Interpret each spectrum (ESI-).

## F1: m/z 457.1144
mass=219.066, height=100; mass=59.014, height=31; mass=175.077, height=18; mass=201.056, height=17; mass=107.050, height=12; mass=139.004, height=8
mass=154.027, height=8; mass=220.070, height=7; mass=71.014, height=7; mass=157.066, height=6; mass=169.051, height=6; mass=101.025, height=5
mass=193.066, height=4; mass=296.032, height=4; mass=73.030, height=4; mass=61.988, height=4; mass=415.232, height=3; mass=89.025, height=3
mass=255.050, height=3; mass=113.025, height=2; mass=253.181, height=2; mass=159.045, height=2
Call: The ion is C23H21O10-. Energy setting: 27.5.
Assigned peaks: 59.014 = C2H3O2- | 71.014 = C3H3O2- | 101.025 = C4H5O3- | 107.050 = C7H7O- | 157.066 = C11H9O- | 169.051 = C8H9O4- | 175.077 = C11H11O2- | 193.066 = C14H9O- | 201.056 = C12H9O3- | 219.066 = C12H11O4-

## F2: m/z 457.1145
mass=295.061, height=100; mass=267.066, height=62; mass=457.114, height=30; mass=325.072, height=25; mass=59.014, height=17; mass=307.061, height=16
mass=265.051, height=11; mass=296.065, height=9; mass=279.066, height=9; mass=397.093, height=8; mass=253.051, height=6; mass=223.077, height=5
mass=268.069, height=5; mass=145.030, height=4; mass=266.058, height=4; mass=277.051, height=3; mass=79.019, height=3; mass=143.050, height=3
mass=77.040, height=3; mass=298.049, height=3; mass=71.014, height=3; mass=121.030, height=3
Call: Likely formula C23H22O10 ([M-H]-, ion C23H21O10-). Energy setting: 27.5.
Assigned peaks: 59.014 = C2H3O2- | 145.030 = C9H5O2- | 223.077 = C15H11O2- | 253.051 = C15H9O4- | 265.051 = C16H9O4- | 267.066 = C16H11O4- | 279.066 = C17H11O4- | 295.061 = C17H11O5- | 307.061 = C18H11O5- | 325.072 = C18H13O6- | 397.093 = C21H17O8- (loss of C2H4O2) | 457.114 = precursor

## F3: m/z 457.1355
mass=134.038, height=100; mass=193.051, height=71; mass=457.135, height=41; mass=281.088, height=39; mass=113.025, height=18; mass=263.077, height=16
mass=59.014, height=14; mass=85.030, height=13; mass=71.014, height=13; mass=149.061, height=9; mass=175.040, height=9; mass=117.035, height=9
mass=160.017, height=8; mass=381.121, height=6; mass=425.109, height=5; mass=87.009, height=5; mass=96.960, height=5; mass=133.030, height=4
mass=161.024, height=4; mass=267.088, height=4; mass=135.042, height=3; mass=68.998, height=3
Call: Likely formula C20H26O12 ([M-H]-, ion C20H25O12-). Class: Organooxygen compounds. Energy setting: 27.5.
Assigned peaks: 59.014 = C2H3O2- | 71.014 = C3H3O2- | 85.030 = C4H5O2- | 87.009 = C3H3O3- | 113.025 = C5H5O3- | 117.035 = C8H5O- | 133.030 = C8H5O2- | 134.038 = C8H6O2-• | 149.061 = C9H9O2- | 175.040 = C10H7O3- | 193.051 = C10H9O4- | 263.077 = C10H15O8- | 281.088 = C10H17O9- | 381.121 = C18H21O9- (loss of C2H4O3) | 425.109 = C19H21O11- (loss of CH4O) | 457.135 = precursor

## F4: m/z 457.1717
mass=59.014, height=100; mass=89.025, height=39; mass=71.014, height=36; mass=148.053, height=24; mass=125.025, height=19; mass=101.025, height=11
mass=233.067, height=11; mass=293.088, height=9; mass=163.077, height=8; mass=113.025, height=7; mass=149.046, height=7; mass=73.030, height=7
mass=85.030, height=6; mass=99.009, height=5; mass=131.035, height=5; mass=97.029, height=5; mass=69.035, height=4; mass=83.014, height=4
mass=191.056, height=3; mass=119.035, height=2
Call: Likely formula C21H30O11 ([M-H]-, ion C21H29O11-). Class: Organooxygen compounds. Energy setting: 27.5.
Assigned peaks: 59.014 = C2H3O2- | 71.014 = C3H3O2- | 73.030 = C3H5O2- | 85.030 = C4H5O2- | 89.025 = C3H5O3- | 97.029 = C5H5O2- | 99.009 = C4H3O3- | 101.025 = C4H5O3- | 113.025 = C5H5O3- | 125.025 = C6H5O3- | 131.035 = C5H7O4- | 148.053 = C9H8O2-• | 149.046 = C5H9O5- | 163.077 = C10H11O2- | 233.067 = C9H13O7- | 293.088 = C11H17O9-
Ranked candidates for C21H30O11 [M-H]-: 2-Methoxy-4-allylphenyl 6-O-apio-furanosyl-glucopyranoside, C=CCc1ccc(OC2OC(COC3OCC(O)(CO)C3O)C(O)C(O)C2O)c(OC)c1: 0.46 | Gein, C=CCc1ccc(OC2OC(COC3OCC(O)C(O)C3O)C(O)C(O)C2O)c(OC)c1: 0.05 | not listed: 0.49

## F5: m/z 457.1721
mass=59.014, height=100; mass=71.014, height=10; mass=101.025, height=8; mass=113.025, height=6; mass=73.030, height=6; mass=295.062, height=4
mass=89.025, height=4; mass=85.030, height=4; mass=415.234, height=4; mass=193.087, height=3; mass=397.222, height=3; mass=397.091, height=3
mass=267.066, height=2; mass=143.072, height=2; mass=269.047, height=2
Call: The ion is C21H29O11-. Energy setting: 27.5.
Assigned peaks: 59.014 = C2H3O2- | 71.014 = C3H3O2- | 73.030 = C3H5O2- | 89.025 = C3H5O3- | 101.025 = C4H5O3- | 113.025 = C5H5O3-

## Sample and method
Source given for the study: Amorpha fruticosa
Instrument: Q Exactive
Title: Reference metabolome of Amorpha fruticosa, several tissues, redundant spectra removed
